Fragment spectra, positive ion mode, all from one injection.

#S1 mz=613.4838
67.0550;87[C5H7+] 81.0707;131[C6H9+] 95.0862;156[C7H11+] 107.0861;82[C8H11+] 109.1017;126[C8H13+] 121.1014;112[C9H13+] 135.1172;102[C10H15+] 147.1170;93[C11H15+] 159.1172;86[C12H15+] 161.1326;84[C12H17+] 259.2058;105[C18H27O+] 261.2215;125[C18H29O+] 333.2440;97[C21H33O3+] 335.2574;205[C21H35O3+] 337.2752;123[C21H37O3+] 521.4363;87[C36H57O2+] 595.4745;144[C39H63O4+] 613.4836;999[C39H65O5+ precursor]
ID: Likely formula C39H64O5 ([M+H]+, ion C39H65O5+). Retention 426 s.

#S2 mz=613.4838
67.0550;89[C5H7+] 81.0704;142[C6H9+] 95.0860;126[C7H11+] 107.0859;80[C8H11+] 109.1018;151[C8H13+] 121.1013;101[C9H13+] 133.1013;83[C10H13+] 135.1170;87[C10H15+] 147.1172;128[C11H15+] 159.1169;85[C12H15+] 173.1328;79[C13H17+] 259.2071;121[C18H27O+] 261.2214;162[C18H29O+] 335.2587;228[C21H35O3+] 337.2737;165[C21H37O3+] 521.4372;73[C36H57O2+] 595.4720;149[C39H63O4+] 613.4833;999[C39H65O5+ precursor]
ID: Likely formula C39H64O5 ([M+H]+, ion C39H65O5+). Retention 427 s.

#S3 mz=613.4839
67.0550;85[C5H7+] 81.0704;136[C6H9+] 95.0862;119[C7H11+] 109.1017;116[C8H13+] 121.1014;92[C9H13+] 123.1169;95[C9H15+] 133.1014;65[C10H13+] 135.1170;81[C10H15+] 149.1325;71[C11H17+] 159.1168;67[C12H15+] 175.1484;73[C13H19+] 259.2061;110[C18H27O+] 261.2211;162[C18H29O+] 333.2416;76[C21H33O3+] 335.2580;230[C21H35O3+] 337.2757;102[C21H37O3+] 595.4735;112[C39H63O4+] 613.4830;999[C39H65O5+ precursor]
ID: Likely formula C39H64O5 ([M+H]+, ion C39H65O5+). Retention 428 s.

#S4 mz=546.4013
57.0707;139[C4H9+] 71.0863;347[C5H11+] 85.1018;318[C6H13+] 87.0446;90[C4H7O2+] 89.0603;999 121.0653;207[C8H9O+] 133.0862;943 165.0911;310[C10H13O2+] 177.1127;266 191.1067;57[C12H15O2+] 209.1169;132[C12H17O3+] 221.1396;54 247.2060;308[C17H27O+] 291.2319;562[C19H31O2+] 335.2585;76 403.2346;270[C20H35O8+] 529.3754;313[C29H53O8+] 546.4003;58[C29H56NO8+ precursor]
ID: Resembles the [M+NH4]+ spectrum of Nonoxynol-9 (CCCCCCCCCc1ccc(OCCOCCOCCOCCOCCOCCOCCOCCOCCO)cc1, m/z 634.4525); the precursor differs by -C4H8O2. That gives C29H52O8 ([M+NH4]+). The link is tentative. Retention 428 s.

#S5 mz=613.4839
67.0550;100[C5H7+] 81.0707;185[C6H9+] 95.0860;177[C7H11+] 107.0860;73[C8H11+] 109.1018;141[C8H13+] 121.1017;124[C9H13+] 123.1170;81[C9H15+] 133.1016;90[C10H13+] 135.1172;120[C10H15+] 147.1168;69[C11H15+] 161.1323;67[C12H17+] 259.2066;110[C18H27O+] 261.2213;150[C18H29O+] 333.2413;76[C21H33O3+] 335.2585;245[C21H35O3+] 337.2746;107[C21H37O3+] 595.4733;117[C39H63O4+] 613.4833;999[C39H65O5+ precursor]
ID: Likely formula C39H64O5 ([M+H]+, ion C39H65O5+). Likely class: Glycerolipids. Retention 428 s.

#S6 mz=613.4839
67.0550;82[C5H7+] 81.0704;131[C6H9+] 95.0861;150[C7H11+] 109.1018;130[C8H13+] 121.1014;104[C9H13+] 123.1170;83[C9H15+] 133.1015;72[C10H13+] 135.1170;110[C10H15+] 147.1167;73[C11H15+] 159.1168;75[C12H15+] 161.1327;83[C12H17+] 173.1322;101[C13H17+] 259.2066;101[C18H27O+] 261.2219;137[C18H29O+] 335.2584;231[C21H35O3+] 337.2751;134[C21H37O3+] 595.4714;118[C39H63O4+] 613.4834;999[C39H65O5+ precursor]
ID: Likely formula C39H64O5 ([M+H]+, ion C39H65O5+). Retention 429 s.

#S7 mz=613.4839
67.0550;90[C5H7+] 81.0705;160[C6H9+] 95.0861;171[C7H11+] 109.1015;144[C8H13+] 121.1015;101[C9H13+] 123.1170;87[C9H15+] 135.1169;101[C10H15+] 147.1165;147[C11H15+] 149.1324;101[C11H17+] 173.1328;93[C13H17+] 259.2062;122[C18H27O+] 261.2219;189[C18H29O+] 333.2415;97[C21H33O3+] 335.2589;287[C21H35O3+] 337.2753;171[C21H37O3+] 521.4385;88[C36H57O2+] 595.4764;135 613.4836;999[C39H65O5+ precursor]
ID: Likely formula C39H64O5 ([M+H]+, ion C39H65O5+). Retention 430 s.

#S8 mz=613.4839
67.0550;89[C5H7+] 81.0705;163[C6H9+] 93.0704;81[C7H9+] 95.0860;144[C7H11+] 109.1017;178[C8H13+] 121.1015;77[C9H13+] 123.1172;106[C9H15+] 147.1171;101[C11H15+] 161.1326;77[C12H17+] 173.1331;82[C13H17+] 259.2056;141[C18H27O+] 261.2220;174[C18H29O+] 333.2433;100[C21H33O3+] 335.2574;244[C21H35O3+] 337.2739;178[C21H37O3+] 521.4384;84[C36H57O2+] 595.4697;120[C39H63O4+] 613.4834;999[C39H65O5+ precursor]
ID: Likely formula C39H64O5 ([M+H]+, ion C39H65O5+). Retention 431 s.

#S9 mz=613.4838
81.0705;120[C6H9+] 95.0862;147[C7H11+] 109.1019;122[C8H13+] 121.1016;102[C9H13+] 123.1172;90[C9H15+] 135.1169;76[C10H15+] 147.1172;93[C11H15+] 149.1325;73[C11H17+] 159.1168;72[C12H15+] 161.1325;69[C12H17+] 173.1326;75[C13H17+] 259.2066;115[C18H27O+] 261.2221;134[C18H29O+] 333.2429;86[C21H33O3+] 335.2583;229[C21H35O3+] 337.2741;148[C21H37O3+] 595.4724;125[C39H63O4+] 613.4832;999[C39H65O5+ precursor]
ID: Likely formula C39H64O5 ([M+H]+, ion C39H65O5+). Likely class: Glycerolipids. Retention 431 s.

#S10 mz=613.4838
67.0549;80[C5H7+] 81.0706;132[C6H9+] 95.0861;154[C7H11+] 109.1017;152[C8H13+] 121.1016;104[C9H13+] 123.1172;78[C9H15+] 133.1012;69[C10H13+] 135.1170;104[C10H15+] 149.1325;65[C11H17+] 159.1175;79[C12H15+] 259.2057;145[C18H27O+] 261.2215;149[C18H29O+] 333.2423;95[C21H33O3+] 335.2580;256[C21H35O3+] 337.2741;136[C21H37O3+] 521.4372;73[C36H57O2+] 595.4736;134[C39H63O4+] 613.4835;999[C39H65O5+ precursor]
ID: Likely formula C39H64O5 ([M+H]+, ion C39H65O5+). Likely class: Glycerolipids. Retention 432 s.

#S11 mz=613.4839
67.0550;75[C5H7+] 81.0707;131[C6H9+] 95.0862;152[C7H11+] 109.1018;109[C8H13+] 121.1016;75[C9H13+] 123.1173;95[C9H15+] 133.1016;105[C10H13+] 147.1171;115[C11H15+] 159.1173;76[C12H15+] 173.1327;83[C13H17+] 259.2053;119[C18H27O+] 261.2213;140[C18H29O+] 333.2426;86[C21H33O3+] 335.2586;230[C21H35O3+] 337.2741;131[C21H37O3+] 521.4354;90[C36H57O2+] 595.4708;102[C39H63O4+] 613.4833;999[C39H65O5+ precursor]
ID: Likely formula C39H64O5 ([M+H]+, ion C39H65O5+). Retention 433 s.

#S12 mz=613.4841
67.0551;87[C5H7+] 81.0706;137[C6H9+] 95.0862;153[C7H11+] 109.1015;124[C8H13+] 121.1014;103[C9H13+] 123.1172;73[C9H15+] 133.1014;81[C10H13+] 135.1168;81[C10H15+] 147.1168;79[C11H15+] 161.1324;91[C12H17+] 173.1330;75[C13H17+] 259.2058;122[C18H27O+] 261.2213;171[C18H29O+] 335.2589;240[C21H35O3+] 337.2747;124[C21H37O3+] 521.4378;84[C36H57O2+] 595.4707;117[C39H63O4+] 613.4834;999[C39H65O5+ precursor]
ID: Likely formula C39H64O5 ([M+H]+, ion C39H65O5+). Retention 433 s.

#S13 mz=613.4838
67.0549;85[C5H7+] 81.0705;147[C6H9+] 95.0861;147[C7H11+] 107.0859;75[C8H11+] 109.1016;131[C8H13+] 121.1015;83[C9H13+] 123.1173;82[C9H15+] 135.1172;90[C10H15+] 147.1170;93[C11H15+] 161.1333;85[C12H17+] 173.1326;86[C13H17+] 259.2063;107[C18H27O+] 261.2218;163[C18H29O+] 333.2432;85[C21H33O3+] 335.2583;238[C21H35O3+] 337.2744;131[C21H37O3+] 595.4731;129[C39H63O4+] 613.4835;999[C39H65O5+ precursor]
ID: Likely formula C39H64O5 ([M+H]+, ion C39H65O5+). Retention 434 s.

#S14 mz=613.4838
67.0550;85[C5H7+] 81.0705;154[C6H9+] 95.0861;157[C7H11+] 109.1016;170[C8H13+] 121.1016;102[C9H13+] 133.1012;81[C10H13+] 135.1171;103[C10H15+] 147.1171;92[C11H15+] 149.1326;77[C11H17+] 161.1324;84[C12H17+] 259.2062;127[C18H27O+] 261.2214;173[C18H29O+] 333.2413;85[C21H33O3+] 335.2582;248[C21H35O3+] 337.2742;144[C21H37O3+] 521.4362;88[C36H57O2+] 595.4719;129[C39H63O4+] 613.4832;999[C39H65O5+ precursor]
ID: Likely formula C39H64O5 ([M+H]+, ion C39H65O5+). Likely class: Glycerolipids. Retention 435 s.

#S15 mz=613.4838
67.0551;108[C5H7+] 81.0706;155[C6H9+] 95.0861;150[C7H11+] 109.1017;163[C8H13+] 121.1017;106[C9H13+] 123.1173;86[C9H15+] 133.1015;85[C10H13+] 135.1171;118[C10H15+] 147.1170;84[C11H15+] 149.1326;87[C11H17+] 259.2063;117[C18H27O+] 261.2218;170[C18H29O+] 333.2429;82[C21H33O3+] 335.2585;254[C21H35O3+] 337.2742;137[C21H37O3+] 521.4353;84[C36H57O2+] 595.4722;125[C39H63O4+] 613.4835;999[C39H65O5+ precursor]
ID: Likely formula C39H64O5 ([M+H]+, ion C39H65O5+). Retention 436 s.

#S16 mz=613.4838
67.0551;78[C5H7+] 81.0706;124[C6H9+] 95.0862;169[C7H11+] 109.1017;126[C8H13+] 121.1016;109[C9H13+] 123.1172;82[C9H15+] 133.1013;82[C10H13+] 135.1172;96[C10H15+] 147.1172;80[C11H15+] 173.1328;79[C13H17+] 259.2062;118[C18H27O+] 261.2217;166[C18H29O+] 333.2427;79[C21H33O3+] 335.2588;248[C21H35O3+] 337.2739;133[C21H37O3+] 521.4376;80[C36H57O2+] 595.4729;134[C39H63O4+] 613.4836;999[C39H65O5+ precursor]
ID: Likely formula C39H64O5 ([M+H]+, ion C39H65O5+). Likely class: Glycerolipids. Retention 436 s.

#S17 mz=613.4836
67.0551;75[C5H7+] 81.0706;140[C6H9+] 95.0861;149[C7H11+] 109.1017;150[C8H13+] 121.1015;105[C9H13+] 123.1172;85[C9H15+] 133.1013;79[C10H13+] 135.1170;104[C10H15+] 147.1171;83[C11H15+] 149.1326;74[C11H17+] 173.1327;85[C13H17+] 259.2060;99[C18H27O+] 261.2215;159[C18H29O+] 333.2433;88[C21H33O3+] 335.2583;258[C21H35O3+] 337.2743;133[C21H37O3+] 595.4727;134[C39H63O4+] 613.4833;999[C39H65O5+ precursor]
ID: Likely formula C39H64O5 ([M+H]+, ion C39H65O5+). Likely class: Glycerolipids. Retention 437 s.

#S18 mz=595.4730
61.0862;36 79.0547;58[C6H7+] 81.0704;91[C6H9+] 83.0863;34[C6H11+] 93.0705;58[C7H9+] 107.0857;47[C8H11+] 109.1013;107[C8H13+] 121.1019;42[C9H13+] 135.1169;93[C10H15+] 147.1165;55[C11H15+] 159.1158;53 173.1326;59[C13H17+] 243.2132;39 261.2220;79[C18H29O+] 345.7705;44 427.0198;48 539.4489;114[C36H59O3+] 595.4729;999[C39H63O4+ precursor]
ID: Likely formula C39H64O5 ([M+H-H2O]+, ion C39H63O4+). Likely class: Glycerolipids. Retention 438 s.

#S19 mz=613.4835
67.0550;90[C5H7+] 81.0706;140[C6H9+] 95.0861;165[C7H11+] 109.1016;134[C8H13+] 121.1015;91[C9H13+] 123.1172;80[C9H15+] 135.1171;99[C10H15+] 147.1170;78[C11H15+] 161.1328;79[C12H17+] 173.1328;74[C13H17+] 259.2060;112[C18H27O+] 261.2217;163[C18H29O+] 333.2427;90[C21H33O3+] 335.2583;255[C21H35O3+] 337.2740;152[C21H37O3+] 521.4362;81[C36H57O2+] 595.4725;125[C39H63O4+] 613.4833;999[C39H65O5+ precursor]
ID: Likely formula C39H64O5 ([M+H]+, ion C39H65O5+). Likely class: Glycerolipids. Retention 438 s.

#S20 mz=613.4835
67.0550;89[C5H7+] 81.0706;167[C6H9+] 95.0861;154[C7H11+] 109.1015;135[C8H13+] 121.1015;97[C9H13+] 123.1172;87[C9H15+] 133.1014;82[C10H13+] 135.1171;97[C10H15+] 147.1170;100[C11H15+] 149.1327;78[C11H17+] 259.2063;124[C18H27O+] 261.2215;167[C18H29O+] 333.2427;89[C21H33O3+] 335.2581;218[C21H35O3+] 337.2743;147[C21H37O3+] 521.4352;78[C36H57O2+] 595.4733;125[C39H63O4+] 613.4833;999[C39H65O5+ precursor]
ID: Likely formula C39H64O5 ([M+H]+, ion C39H65O5+). Retention 440 s.

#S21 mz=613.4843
67.0551;97[C5H7+] 81.0705;158[C6H9+] 95.0861;155[C7H11+] 109.1017;119[C8H13+] 121.1015;111[C9H13+] 123.1173;82[C9H15+] 135.1171;115[C10H15+] 147.1170;80[C11H15+] 161.1326;77[C12H17+] 173.1326;77[C13H17+] 259.2061;105[C18H27O+] 261.2215;166[C18H29O+] 333.2428;85[C21H33O3+] 335.2585;258[C21H35O3+] 337.2743;149[C21H37O3+] 521.4370;80[C36H57O2+] 595.4727;125[C39H63O4+] 613.4834;999[C39H65O5+ precursor]
ID: Likely formula C39H64O5 ([M+H]+, ion C39H65O5+). Retention 441 s.

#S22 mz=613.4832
67.0550;84[C5H7+] 81.0705;144[C6H9+] 95.0861;160[C7H11+] 109.1017;154[C8H13+] 121.1016;122[C9H13+] 123.1173;87[C9H15+] 135.1171;99[C10H15+] 147.1171;91[C11H15+] 149.1328;91[C11H17+] 161.1326;81[C12H17+] 259.2061;129[C18H27O+] 261.2214;168[C18H29O+] 333.2429;84[C21H33O3+] 335.2584;244[C21H35O3+] 337.2744;146[C21H37O3+] 521.4359;88[C36H57O2+] 595.4727;126[C39H63O4+] 613.4834;999[C39H65O5+ precursor]
ID: Likely formula C39H64O5 ([M+H]+, ion C39H65O5+). Likely class: Glycerolipids. Retention 442 s.

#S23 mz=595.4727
67.0549;46[C5H7+] 79.0552;39[C6H7+] 81.0706;98[C6H9+] 93.0705;71[C7H9+] 95.0861;115[C7H11+] 107.0856;40[C8H11+] 109.1014;72[C8H13+] 119.0856;52[C9H11+] 121.1016;80[C9H13+] 123.1170;46[C9H15+] 133.1010;47[C10H13+] 135.1169;70[C10H15+] 147.1170;45[C11H15+] 149.1325;42[C11H17+] 261.2211;67[C18H29O+] 521.4360;55[C36H57O2+] 539.4479;108[C36H59O3+] 595.4717;999[C39H63O4+ precursor]
ID: Composition C39H63O4+; not identified further. Likely class: Glycerolipids. Retention 443 s.

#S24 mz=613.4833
67.0550;85[C5H7+] 81.0706;145[C6H9+] 95.0861;170[C7H11+] 109.1017;145[C8H13+] 121.1016;105[C9H13+] 133.1014;87[C10H13+] 135.1172;105[C10H15+] 147.1171;103[C11H15+] 161.1326;82[C12H17+] 173.1326;74[C13H17+] 259.2060;129[C18H27O+] 261.2215;155[C18H29O+] 333.2430;97[C21H33O3+] 335.2584;239[C21H35O3+] 337.2744;154[C21H37O3+] 521.4376;74[C36H57O2+] 595.4716;141[C39H63O4+] 613.4834;999[C39H65O5+ precursor]
ID: Likely formula C39H64O5 ([M+H]+, ion C39H65O5+). Retention 444 s.

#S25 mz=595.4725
79.0548;42[C6H7+] 81.0705;101[C6H9+] 93.0703;85[C7H9+] 95.0862;109[C7H11+] 107.0858;64[C8H11+] 109.1017;76[C8H13+] 119.0856;42[C9H11+] 121.1017;90[C9H13+] 123.1169;44[C9H15+] 133.1015;47[C10H13+] 135.1175;75[C10H15+] 145.1012;45[C11H13+] 147.1172;48[C11H15+] 159.1169;62[C12H15+] 261.2214;68[C18H29O+] 521.4360;48[C36H57O2+] 539.4470;100[C36H59O3+] 595.4718;999[C39H63O4+ precursor]
ID: Composition C39H63O4+; not identified further. Likely class: Glycerolipids. Retention 444 s.

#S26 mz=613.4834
67.0550;108[C5H7+] 81.0705;172[C6H9+] 95.0861;175[C7H11+] 109.1017;146[C8H13+] 121.1016;112[C9H13+] 123.1173;94[C9H15+] 135.1171;113[C10H15+] 147.1170;90[C11H15+] 159.1169;87[C12H15+] 161.1328;84[C12H17+] 173.1327;81[C13H17+] 259.2060;130[C18H27O+] 261.2216;156[C18H29O+] 333.2429;86[C21H33O3+] 335.2584;256[C21H35O3+] 337.2748;154[C21H37O3+] 595.4725;172[C39H63O4+] 613.4835;999[C39H65O5+ precursor]
ID: Likely formula C39H64O5 ([M+H]+, ion C39H65O5+). Retention 445 s.

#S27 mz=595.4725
67.0550;49[C5H7+] 79.0549;48[C6H7+] 81.0706;100[C6H9+] 93.0704;62[C7H9+] 95.0862;113[C7H11+] 107.0861;58[C8H11+] 109.1015;68[C8H13+] 119.0859;53[C9H11+] 121.1016;76[C9H13+] 135.1171;71[C10H15+] 147.1168;54[C11H15+] 149.1325;52[C11H17+] 159.1169;50[C12H15+] 173.1326;53[C13H17+] 261.2214;80[C18H29O+] 521.4348;46[C36H57O2+] 539.4440;109[C36H59O3+] 595.4719;999[C39H63O4+ precursor]
ID: Composition C39H63O4+; not identified further. Likely class: Glycerolipids. Retention 445 s.

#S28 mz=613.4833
67.0551;98[C5H7+] 81.0706;146[C6H9+] 95.0861;165[C7H11+] 107.0860;90[C8H11+] 109.1016;135[C8H13+] 121.1016;111[C9H13+] 123.1173;100[C9H15+] 135.1171;98[C10H15+] 149.1327;78[C11H17+] 159.1172;77[C12H15+] 161.1325;75[C12H17+] 173.1328;84[C13H17+] 259.2062;114[C18H27O+] 261.2218;181[C18H29O+] 335.2584;266[C21H35O3+] 337.2739;164[C21H37O3+] 595.4728;138[C39H63O4+] 613.4834;999[C39H65O5+ precursor]
ID: Likely formula C39H64O5 ([M+H]+, ion C39H65O5+). Retention 446 s.

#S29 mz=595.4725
67.0550;64[C5H7+] 79.0549;59[C6H7+] 81.0707;89[C6H9+] 93.0705;78[C7H9+] 95.0861;105[C7H11+] 107.0860;68[C8H11+] 109.1016;60[C8H13+] 119.0860;57[C9H11+] 121.1016;86[C9H13+] 133.1014;57[C10H13+] 135.1169;73[C10H15+] 149.1333;54[C11H17+] 159.1172;58[C12H15+] 173.1325;42[C13H17+] 261.2212;67[C18H29O+] 521.4357;53[C36H57O2+] 539.4473;108[C36H59O3+] 595.4721;999[C39H63O4+ precursor]
ID: Composition C39H63O4+; not identified further. Retention 446 s.

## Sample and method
Source: Lolium multiflorum
Mass spectrometer: Orbitrap Fusion
Material: leaf
Setting: botanical garden, adult live plants
Title: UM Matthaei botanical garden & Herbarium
Tags: Plant peptides
